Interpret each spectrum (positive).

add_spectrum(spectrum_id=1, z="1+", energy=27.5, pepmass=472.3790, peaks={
    67.0549: (16, "C5H7+"),
    69.0708: (23, "C5H9+"),
    79.0548: (12, "C6H7+"),
    81.0705: (31, "C6H9+"),
    91.0546: (12, "C7H7+"),
    93.0702: (16, "C7H9+"),
    95.0862: (33, "C7H11+"),
    105.0703: (26, "C8H9+"),
    107.0860: (32, "C8H11+"),
    109.1015: (25, "C8H13+"),
    119.0860: (44, "C9H11+"),
    121.1016: (26, "C9H13+"),
    131.0856: (22, "C10H11+"),
    133.1017: (26, "C10H13+"),
    135.1170: (18, "C10H15+"),
    143.0856: (16, "C11H11+"),
    145.1012: (27, "C11H13+"),
    147.1168: (17, "C11H15+"),
    157.1012: (19, "C12H13+"),
    159.1168: (27, "C12H15+"),
    163.1480: (35, "C12H19+"),
    165.1272: (13, "C11H17O+"),
    171.1172: (18, "C13H15+"),
    173.1328: (14, "C13H17+"),
    175.1488: (28, "C13H19+"),
    177.1637: (15, "C13H21+"),
    183.1168: (12, "C14H15+"),
    185.1328: (12, "C14H17+"),
    187.1483: (31, "C14H19+"),
    201.1640: (21, "C15H21+"),
    215.1796: (13, "C16H23+"),
    273.1848: (19, "C18H25O2+"),
    419.3308: (46, "C30H43O+"),
    437.3418: (100, "C30H45O2+"),
    455.3517: (14, "C30H47O3+"),
    472.3807: (43, "precursor")
})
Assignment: The ion is C30H50NO3+.

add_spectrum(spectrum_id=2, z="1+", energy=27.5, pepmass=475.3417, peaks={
    55.0551: 3,
    67.0550: (8, "C5H7+"),
    69.0706: 3,
    79.0549: 3,
    81.0341: 2,
    81.0706: (9, "C6H9+"),
    83.0497: 2,
    83.0862: 2,
    85.0290: 2,
    91.0548: 4,
    93.0703: (5, "C7H9+"),
    95.0861: (7, "C7H11+"),
    105.0703: 3,
    107.0860: (4, "C8H11+"),
    109.1015: (8, "C8H13+"),
    119.0857: (6, "C9H11+"),
    121.1014: 2,
    122.0728: 2,
    123.1168: 2,
    125.0958: 2,
    131.0856: 2,
    133.1012: 2,
    135.1171: 2,
    137.0963: (12, "C9H13O+"),
    145.1011: 2,
    147.0808: 2,
    149.0960: 3,
    151.0756: 2,
    163.1117: 2,
    165.0912: (100, "C10H13O2+"),
    177.0912: 2,
    205.1225: (7, "C13H17O2+"),
    281.0456: 2,
    313.0708: 4,
    383.2217: 2,
    475.3412: (5, "precursor")
})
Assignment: The ion is C29H47O5+. Likely class: Prenol lipids.

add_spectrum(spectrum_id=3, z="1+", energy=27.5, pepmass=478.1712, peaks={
    53.0394: 2,
    65.0394: 3,
    69.0342: 3,
    79.0549: (6, "C6H7+"),
    81.0341: (5, "C5H5O+"),
    85.0290: 2,
    91.0548: (9, "C7H7+"),
    92.0500: (6, "C6H6N+"),
    96.0813: (9, "C6H10N+"),
    106.0656: (41, "C7H8N+"),
    107.0495: 2,
    108.0812: (13, "C7H10N+"),
    119.0495: (21, "C8H7O+"),
    123.0681: 4,
    124.0760: (25, "C7H10NO+"),
    124.1124: 2,
    134.0602: (25, "C8H8NO+"),
    136.0757: 2,
    147.0442: (100, "C9H7O2+"),
    152.0707: (66, "C8H10NO2+"),
    165.0550: 2,
    170.0813: (47, "C8H12NO3+"),
    191.0340: (6, "C10H7O4+"),
    243.0665: 2,
    252.1032: 3,
    280.0978: 3,
    286.1078: 2,
    291.0864: 3,
    298.1092: 2,
    309.0984: 2,
    314.1251: 2,
    332.1346: (9, "C14H22NO8+"),
    376.1020: 2,
    418.1514: 3,
    460.1600: (21, "C23H26NO9+"),
    478.1714: (45, "precursor")
})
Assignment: The ion is C23H28NO10+.

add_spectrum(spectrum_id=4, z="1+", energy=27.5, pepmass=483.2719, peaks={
    55.0550: (29, "C4H7+"),
    57.0343: (7, "C3H5O+"),
    57.0706: (8, "C4H9+"),
    67.0549: (12, "C5H7+"),
    69.0707: (33, "C5H9+"),
    71.0863: (9, "C5H11+"),
    81.0706: (14, "C6H9+"),
    83.0862: (26, "C6H11+"),
    91.0548: (8, "C7H7+"),
    93.0704: (12, "C7H9+"),
    95.0861: (12, "C7H11+"),
    97.1017: (23, "C7H13+"),
    98.9846: (11, "H4O4P+"),
    105.0702: (11, "C8H9+"),
    107.0859: (13, "C8H11+"),
    109.1010: (8, "C8H13+"),
    121.1011: (10, "C9H13+"),
    133.1013: (10, "C10H13+"),
    135.1169: (6, "C10H15+"),
    155.0103: (10, "C3H8O5P+"),
    188.8065: 7,
    221.8039: 6,
    255.1092: 7,
    311.2580: (100, "C19H35O3+")
})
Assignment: C22H44O9P+; most likely C22H43O9P as [M+H]+. No structure assigned.

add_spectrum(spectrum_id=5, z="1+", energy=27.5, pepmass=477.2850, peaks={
    55.0551: (78, "C4H7+"),
    67.0551: (88, "C5H7+"),
    69.0707: (21, "C5H9+"),
    79.0550: (94, "C6H7+"),
    81.0342: (89, "C5H5O+"),
    81.0706: (85, "C6H9+"),
    83.0498: (25, "C5H7O+"),
    83.0863: (47, "C6H11+"),
    91.0549: (82, "C7H7+"),
    93.0705: (47, "C7H9+"),
    95.0497: (47, "C6H7O+"),
    95.0862: (39, "C7H11+"),
    97.1018: (49, "C7H13+"),
    105.0704: (64, "C8H9+"),
    107.0496: (45, "C7H7O+"),
    107.0860: (41, "C8H11+"),
    109.1018: (24, "C8H13+"),
    119.0859: (39, "C9H11+"),
    121.0651: (29, "C8H9O+"),
    125.0963: (41, "C8H13O+"),
    129.0701: (32, "C10H9+"),
    131.0857: (39, "C10H11+"),
    133.1015: (25, "C10H13+"),
    147.1169: (30, "C11H15+"),
    157.1015: (24, "C12H13+"),
    175.1123: (22, "C12H15O+"),
    189.1122: (21, "C9H17O4+"),
    193.1226: (64, "C12H17O2+"),
    211.1327: (32, "C12H19O3+"),
    273.1494: (22, "C17H21O3+"),
    349.2160: (23, "C24H29O2+"),
    367.2271: (64, "C24H31O3+"),
    385.2377: (91, "C24H33O4+"),
    403.2468: 27,
    459.2748: (94, "C27H39O6+"),
    477.2860: (100, "precursor")
})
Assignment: The ion is C27H41O7+.

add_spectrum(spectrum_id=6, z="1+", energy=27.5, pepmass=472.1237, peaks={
    53.0395: 2,
    69.0343: 2,
    81.0342: (5, "C5H5O+"),
    85.0291: 1,
    95.0497: 2,
    97.0290: 3,
    105.0340: (33, "C7H5O+"),
    109.0288: 3,
    123.0442: 2,
    127.0392: 3,
    132.0445: (8, "C8H6NO+"),
    145.0497: 1,
    178.0500: (65, "C9H8NO3+"),
    179.0537: 1,
    206.0449: (100, "C10H8NO4+"),
    207.0482: 1,
    249.0759: (7, "C13H13O5+"),
    472.1237: (1, "precursor")
})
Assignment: The ion is C23H22NO10+. Likely class: Organooxygen compounds.

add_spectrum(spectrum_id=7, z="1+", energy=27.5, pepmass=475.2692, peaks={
    55.0551: (37, "C4H7+"),
    67.0551: (39, "C5H7+"),
    69.0707: (14, "C5H9+"),
    79.0550: (40, "C6H7+"),
    81.0342: (19, "C5H5O+"),
    81.0706: (40, "C6H9+"),
    83.0862: (15, "C6H11+"),
    91.0548: (25, "C7H7+"),
    93.0705: (27, "C7H9+"),
    95.0497: (15, "C6H7O+"),
    95.0861: (22, "C7H11+"),
    97.1018: (17, "C7H13+"),
    105.0703: (24, "C8H9+"),
    107.0495: (13, "C7H7O+"),
    107.0860: (21, "C8H11+"),
    109.1017: (17, "C8H13+"),
    117.0704: (15, "C9H9+"),
    119.0859: (17, "C9H11+"),
    121.0651: (14, "C8H9O+"),
    125.0964: (11, "C8H13O+"),
    129.0701: (14, "C10H9+"),
    131.0860: (17, "C10H11+"),
    133.0648: (11, "C9H9O+"),
    143.0858: (11, "C11H11+"),
    145.0648: (14, "C10H9O+"),
    145.1010: (17, "C11H13+"),
    147.0804: (11, "C10H11O+"),
    161.0598: (32, "C10H9O2+"),
    173.0962: (11, "C12H13O+"),
    289.1435: (19, "C17H21O4+"),
    365.2105: 20,
    383.2220: (100, "C24H31O4+"),
    401.2327: (39, "C24H33O5+"),
    439.2481: (10, "C27H35O5+"),
    457.2593: (69, "C27H37O6+"),
    475.2705: (98, "precursor")
})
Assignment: The ion is C27H39O7+.

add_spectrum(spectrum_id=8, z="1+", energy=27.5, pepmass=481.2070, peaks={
    53.0395: (8, "C4H5+"),
    55.0551: (12, "C4H7+"),
    57.0343: (9, "C3H5O+"),
    67.0551: (20, "C5H7+"),
    69.0344: (35, "C4H5O+"),
    79.0549: (11, "C6H7+"),
    81.0342: (22, "C5H5O+"),
    81.0706: (8, "C6H9+"),
    85.0292: (33, "C4H5O2+"),
    85.0655: (12, "C5H9O+"),
    91.0547: (10, "C7H7+"),
    93.0704: (12, "C7H9+"),
    95.0134: (64, "C5H3O2+"),
    95.0860: (63, "C7H11+"),
    97.0291: (20, "C5H5O2+"),
    105.0703: (12, "C8H9+"),
    107.0860: (15, "C8H11+"),
    109.0289: (18, "C6H5O2+"),
    113.0238: (100, "C5H5O3+"),
    119.0862: (20, "C9H11+"),
    121.1013: (7, "C9H13+"),
    123.0809: (22, "C8H11O+"),
    124.1123: 10,
    125.0967: (9, "C8H13O+"),
    127.0392: (30, "C6H7O3+"),
    133.1014: (7, "C10H13+"),
    135.1173: (8, "C10H15+"),
    137.0600: (19, "C8H9O2+"),
    147.1169: (12, "C11H15+"),
    149.0963: (62, "C10H13O+"),
    161.1327: (11, "C12H17+"),
    189.1279: (37, "C13H17O+"),
    207.1382: (83, "C13H19O2+"),
    239.0540: 21,
    257.0662: (14, "C11H13O7+"),
    287.0551: 7
})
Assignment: The ion is C24H33O10+.

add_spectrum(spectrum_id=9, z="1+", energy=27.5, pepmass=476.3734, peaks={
    67.0549: (19, "C5H7+"),
    69.0706: (21, "C5H9+"),
    79.0548: (10, "C6H7+"),
    81.0705: (29, "C6H9+"),
    83.0863: (7, "C6H11+"),
    93.0703: (14, "C7H9+"),
    95.0859: (20, "C7H11+"),
    105.0703: (7, "C8H9+"),
    107.0860: (24, "C8H11+"),
    109.1012: (18, "C8H13+"),
    119.0862: (14, "C9H11+"),
    121.1012: (15, "C9H13+"),
    127.9543: 6,
    133.1013: (14, "C10H13+"),
    135.1169: (12, "C10H15+"),
    145.1008: (12, "C11H13+"),
    147.1168: (13, "C11H15+"),
    149.1327: (13, "C11H17+"),
    153.1277: (25, "C10H17O+"),
    157.0999: 9,
    159.1172: (15, "C12H15+"),
    161.1322: (7, "C12H17+"),
    163.1479: (11, "C12H19+"),
    171.1171: (10, "C13H15+"),
    175.1478: (10, "C13H19+"),
    177.1639: (20, "C13H21+"),
    195.1753: (8, "C13H23O+"),
    243.1747: (9, "C17H23O+"),
    247.1685: 11,
    261.1853: (22, "C17H25O2+"),
    299.1984: 19,
    380.6719: 8,
    405.3152: (12, "C29H41O+"),
    423.3257: (21, "C29H43O2+"),
    441.3358: (100, "C29H45O3+")
})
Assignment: C29H50NO4+; most likely C29H46O4 as [M+NH4]+. No structure assigned.

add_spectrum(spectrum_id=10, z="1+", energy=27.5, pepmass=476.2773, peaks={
    55.0551: (10, "C4H7+"),
    57.0343: (5, "C3H5O+"),
    62.0609: (37, "C2H8NO+"),
    67.0551: (32, "C5H7+"),
    69.0708: (10, "C5H9+"),
    79.0549: (22, "C6H7+"),
    81.0706: (27, "C6H9+"),
    83.0862: 3,
    91.0549: (11, "C7H7+"),
    93.0704: (24, "C7H9+"),
    95.0861: (20, "C7H11+"),
    98.0602: 2,
    98.9847: (11, "H4O4P+"),
    105.0704: (8, "C8H9+"),
    107.0860: (12, "C8H11+"),
    109.1019: (8, "C8H13+"),
    119.0857: (7, "C9H11+"),
    121.1014: (8, "C9H13+"),
    124.0158: 3,
    131.0857: (4, "C10H11+"),
    133.1011: (5, "C10H13+"),
    135.1166: (7, "C10H15+"),
    142.0263: 2,
    147.1169: 3,
    149.1328: 3,
    155.0104: 3,
    159.1166: 2,
    161.1326: 3,
    173.0213: 3,
    216.0631: (4, "C5H15NO6P+"),
    243.2114: 3,
    261.2213: (8, "C18H29O+"),
    304.2638: (12, "C20H34NO+"),
    335.2580: (100, "C21H35O3+"),
    458.2648: 3,
    476.2768: (2, "precursor")
})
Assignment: Lipid: LPE 18:3 (C23H42NO7P, [M+H]+). The chain is known only by its carbons and double bonds.

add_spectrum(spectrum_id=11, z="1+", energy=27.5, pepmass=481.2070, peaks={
    55.0551: (14, "C4H7+"),
    67.0551: (25, "C5H7+"),
    69.0343: (69, "C4H5O+"),
    69.0707: (19, "C5H9+"),
    79.0549: (15, "C6H7+"),
    81.0343: (32, "C5H5O+"),
    81.0706: (33, "C6H9+"),
    85.0291: (16, "C4H5O2+"),
    91.0548: (15, "C7H7+"),
    93.0704: (21, "C7H9+"),
    95.0133: (35, "C5H3O2+"),
    95.0497: (11, "C6H7O+"),
    95.0860: (27, "C7H11+"),
    97.0290: (14, "C5H5O2+"),
    97.0652: (12, "C6H9O+"),
    105.0704: (27, "C8H9+"),
    107.0858: (21, "C8H11+"),
    109.0286: (22, "C6H5O2+"),
    109.0652: (14, "C7H9O+"),
    109.1014: (24, "C8H13+"),
    113.0237: (39, "C5H5O3+"),
    119.0860: (21, "C9H11+"),
    121.1012: (21, "C9H13+"),
    123.0441: (17, "C7H7O2+"),
    127.0390: (24, "C6H7O3+"),
    133.1012: (44, "C10H13+"),
    137.0597: (23, "C8H9O2+"),
    137.0961: (27, "C9H13O+"),
    139.1119: (25, "C9H15O+"),
    147.0443: (12, "C9H7O2+"),
    147.1169: (28, "C11H15+"),
    163.1121: (12, "C11H15O+"),
    189.1274: (34, "C13H17O+"),
    207.1380: (100, "C13H19O2+"),
    225.1477: 26,
    239.0550: (13, "C11H11O6+")
})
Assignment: The ion is C24H33O10+.

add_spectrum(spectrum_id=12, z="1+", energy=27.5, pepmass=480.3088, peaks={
    55.0551: (13, "C4H7+"),
    57.0344: (5, "C3H5O+"),
    57.0707: (5, "C4H9+"),
    62.0610: (22, "C2H8NO+"),
    67.0550: (10, "C5H7+"),
    69.0707: (17, "C5H9+"),
    71.0499: 2,
    71.0863: 4,
    79.0549: (5, "C6H7+"),
    81.0706: (10, "C6H9+"),
    83.0863: (11, "C6H11+"),
    93.0706: (7, "C7H9+"),
    95.0502: 2,
    95.0862: (12, "C7H11+"),
    97.1016: (7, "C7H13+"),
    98.9847: (6, "H4O4P+"),
    105.0706: (9, "C8H9+"),
    106.0735: 2,
    107.0860: 4,
    109.1015: (6, "C8H13+"),
    111.0811: 2,
    119.0857: 2,
    121.1013: (5, "C9H13+"),
    135.1169: (5, "C10H15+"),
    139.1100: 2,
    155.0105: (8, "C3H8O5P+"),
    198.0527: 2,
    216.0628: 3,
    265.2535: (5, "C18H33O+"),
    267.0919: 3,
    271.1513: 2,
    308.2951: (13, "C20H38NO+"),
    339.2897: (100, "C21H39O3+"),
    419.2541: 3,
    462.2945: 3,
    480.3154: 10
})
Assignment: Lipid: LPE 18:1 (C23H46NO7P, [M+H]+). Double-bond position and branching are not determined.

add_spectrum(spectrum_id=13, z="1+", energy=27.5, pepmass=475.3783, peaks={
    55.0551: 13,
    67.0550: (17, "C5H7+"),
    69.0708: (21, "C5H9+"),
    79.0548: (21, "C6H7+"),
    81.0706: (33, "C6H9+"),
    91.0548: (19, "C7H7+"),
    93.0704: (38, "C7H9+"),
    95.0861: (52, "C7H11+"),
    105.0704: (29, "C8H9+"),
    107.0859: (56, "C8H11+"),
    109.1016: (28, "C8H13+"),
    119.0859: (43, "C9H11+"),
    121.1014: (35, "C9H13+"),
    131.0859: (13, "C10H11+"),
    133.1013: (27, "C10H13+"),
    135.1171: (31, "C10H15+"),
    139.1116: (11, "C9H15O+"),
    145.1012: (19, "C11H13+"),
    147.1168: (23, "C11H15+"),
    157.1010: (12, "C12H13+"),
    159.1170: (20, "C12H15+"),
    161.1325: (14, "C12H17+"),
    163.1482: (13, "C12H19+"),
    165.1277: (37, "C11H17O+"),
    175.1483: (14, "C13H19+"),
    177.1641: (53, "C13H21+"),
    187.1481: (14, "C14H19+"),
    201.1638: (26, "C15H21+"),
    203.1797: (26, "C15H23+"),
    213.1645: 11,
    219.1744: (11, "C15H23O+"),
    227.1798: 11,
    231.1742: (12, "C16H23O+"),
    249.1850: 68,
    409.3462: 26,
    439.3578: (100, "C30H47O2+")
})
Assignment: Level 3: related to the [M+H-H2O]+ ion of Panaxatriol, CC1(C)CCCC(C)(C2CCC3(C)C2C(O)CC2C4(C)CCC(O)C(C)(C)C4C(O)CC23C)O1, with +O (+15.9949 Da). 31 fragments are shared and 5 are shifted. That gives C30H51O4+. Probably an extra oxygen (hydroxylated or oxidized form); the site is not known. The link is tentative. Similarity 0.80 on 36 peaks.

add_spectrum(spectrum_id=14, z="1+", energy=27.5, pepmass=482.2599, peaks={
    55.0551: 4,
    57.0344: (4, "C3H5O+"),
    67.0551: 4,
    69.0343: (19, "C4H5O+"),
    69.0707: 3,
    70.0659: 3,
    71.0499: (12, "C4H7O+"),
    73.0655: (4, "C4H9O+"),
    79.0549: (5, "C6H7+"),
    81.0342: (6, "C5H5O+"),
    81.0705: (16, "C6H9+"),
    85.0291: (16, "C4H5O2+"),
    87.0448: (13, "C4H7O2+"),
    91.0548: 4,
    93.0705: (12, "C7H9+"),
    95.0498: 2,
    95.0860: (5, "C7H11+"),
    97.0291: (18, "C5H5O2+"),
    105.0703: 2,
    107.0860: (11, "C8H11+"),
    109.0286: 2,
    115.0394: (23, "C5H7O3+"),
    122.0363: 2,
    127.0396: (6, "C6H7O3+"),
    133.0497: (20, "C5H9O4+"),
    135.1170: (16, "C10H15+"),
    137.0598: (33, "C8H9O2+"),
    138.0635: 12,
    145.0501: (4, "C6H9O4+"),
    147.0437: 2,
    153.0185: 3,
    153.1275: (100, "C10H17O+"),
    167.0714: 2,
    266.0901: 3,
    285.1691: 3,
    289.1020: 3
})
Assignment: C21H40NO11+; most likely C21H36O11 as [M+NH4]+. No structure assigned.
Chance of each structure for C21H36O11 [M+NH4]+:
- 13% C=CC1(C)CCC(C(C)(C)OC2OC(COC3OCC(O)(CO)C3O)C(O)C(O)C2O)O1
- 4% CC1(C)C2CCC(O)(COC3OC(COC4OCC(O)(CO)C4O)C(O)C(O)C3O)C1C2
- 4% CC1(C)OC2(C)CCC1CC2OC1OC(COC2OCC(O)(CO)C2O)C(O)C(O)C1O
- 4% Linalool oxide D 3-[apiosyl-(1->6)-glucoside], C=CC1(C)CCC(OC2OC(COC3OCC(O)(CO)C3O)C(O)C(O)C2O)C(C)(C)O1
- 75% other

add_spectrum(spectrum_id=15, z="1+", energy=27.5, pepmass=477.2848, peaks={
    55.0186: (17, "C3H3O+"),
    55.0551: (70, "C4H7+"),
    67.0551: (68, "C5H7+"),
    69.0706: (19, "C5H9+"),
    79.0550: (69, "C6H7+"),
    81.0343: (47, "C5H5O+"),
    81.0706: (51, "C6H9+"),
    83.0862: (31, "C6H11+"),
    91.0548: (54, "C7H7+"),
    93.0704: (38, "C7H9+"),
    95.0497: (31, "C6H7O+"),
    95.0860: (37, "C7H11+"),
    97.1017: (55, "C7H13+"),
    105.0703: (42, "C8H9+"),
    107.0496: (45, "C7H7O+"),
    107.0860: (35, "C8H11+"),
    109.1017: (18, "C8H13+"),
    117.0700: (17, "C9H9+"),
    119.0859: (29, "C9H11+"),
    121.0652: (38, "C8H9O+"),
    125.0962: (42, "C8H13O+"),
    129.0701: (22, "C10H9+"),
    131.0857: (28, "C10H11+"),
    135.0800: (18, "C9H11O+"),
    145.0647: (26, "C10H9O+"),
    189.1125: (21, "C9H17O4+"),
    193.1223: (35, "C12H17O2+"),
    227.1261: 19,
    233.1544: (22, "C15H21O2+"),
    267.1595: (19, "C15H23O4+"),
    349.2166: (19, "C24H29O2+"),
    367.2271: (47, "C24H31O3+"),
    385.2374: (92, "C24H33O4+"),
    403.2482: (38, "C24H35O5+"),
    459.2740: (100, "C27H39O6+"),
    477.2862: (58, "precursor")
})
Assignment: The ion is C27H41O7+.

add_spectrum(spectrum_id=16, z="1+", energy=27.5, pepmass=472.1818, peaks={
    55.0187: 2,
    55.0550: 1,
    69.9628: 1,
    70.0660: 2,
    81.0342: 2,
    81.0706: 1,
    85.0291: 1,
    95.0860: 2,
    97.0288: 1,
    98.0606: (36, "C5H8NO+"),
    109.0289: 1,
    112.0760: 1,
    112.1125: 2,
    123.0806: 1,
    127.0391: 1,
    140.1071: (13, "C8H14NO+"),
    143.0339: 1,
    153.0183: (13, "C7H5O4+"),
    158.1177: (100, "C8H16NO2+"),
    159.1212: 1,
    320.1702: (10, "C14H26NO7+"),
    454.1702: 1
})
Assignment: The ion is C21H30NO11+.

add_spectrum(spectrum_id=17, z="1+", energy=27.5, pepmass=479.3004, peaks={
    53.0395: (8, "C4H5+"),
    55.0551: (30, "C4H7+"),
    57.0344: (13, "C3H5O+"),
    67.0550: (80, "C5H7+"),
    69.0707: (29, "C5H9+"),
    71.0500: (8, "C4H7O+"),
    79.0549: (64, "C6H7+"),
    81.0342: (53, "C5H5O+"),
    81.0706: (100, "C6H9+"),
    83.0498: (17, "C5H7O+"),
    83.0862: (36, "C6H11+"),
    85.0291: (30, "C4H5O2+"),
    91.0548: (62, "C7H7+"),
    93.0705: (69, "C7H9+"),
    95.0497: (36, "C6H7O+"),
    95.0860: (27, "C7H11+"),
    97.0652: (14, "C6H9O+"),
    105.0703: (29, "C8H9+"),
    107.0498: (9, "C7H7O+"),
    107.0861: (34, "C8H11+"),
    109.0654: (9, "C7H9O+"),
    111.0809: (14, "C7H11O+"),
    117.0700: (12, "C9H9+"),
    119.0858: (23, "C9H11+"),
    121.1015: (24, "C9H13+"),
    129.0699: (11, "C10H9+"),
    131.0857: (21, "C10H11+"),
    133.1013: (20, "C10H13+"),
    147.1169: (15, "C11H15+"),
    149.1325: (30, "C11H17+"),
    157.1010: (11, "C12H13+"),
    159.1170: (13, "C12H15+"),
    175.1118: (14, "C12H15O+"),
    193.1226: (59, "C12H17O2+"),
    211.1330: (62, "C12H19O3+"),
    479.3007: (78, "precursor")
})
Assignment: The ion is C27H43O7+.

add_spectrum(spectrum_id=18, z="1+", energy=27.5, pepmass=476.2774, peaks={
    53.0394: 1,
    55.0551: (7, "C4H7+"),
    57.0344: (7, "C3H5O+"),
    65.0394: 1,
    67.0551: (30, "C5H7+"),
    69.0707: (7, "C5H9+"),
    79.0549: (15, "C6H7+"),
    81.0706: (24, "C6H9+"),
    83.0862: 2,
    91.0548: (7, "C7H7+"),
    93.0705: (16, "C7H9+"),
    95.0496: 1,
    95.0861: (19, "C7H11+"),
    97.1015: 1,
    105.0704: (4, "C8H9+"),
    107.0860: (6, "C8H11+"),
    109.1015: (7, "C8H13+"),
    117.0703: 1,
    119.0859: 3,
    121.1014: (5, "C9H13+"),
    123.1172: 2,
    131.0853: 2,
    133.1014: 2,
    135.1169: 3,
    145.1013: 1,
    147.1169: 2,
    149.1323: 1,
    159.1167: 1,
    304.2636: 2,
    335.2580: (100, "C21H35O3+"),
    336.2613: 1
})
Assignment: Level 3: LPE 18:3 | C23H42NO7P | [M+H]+. The chain is known only by its carbons and double bonds.

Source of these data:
Organism listed for the study: Punica granatum
Acquired on: Q Exactive
Dataset: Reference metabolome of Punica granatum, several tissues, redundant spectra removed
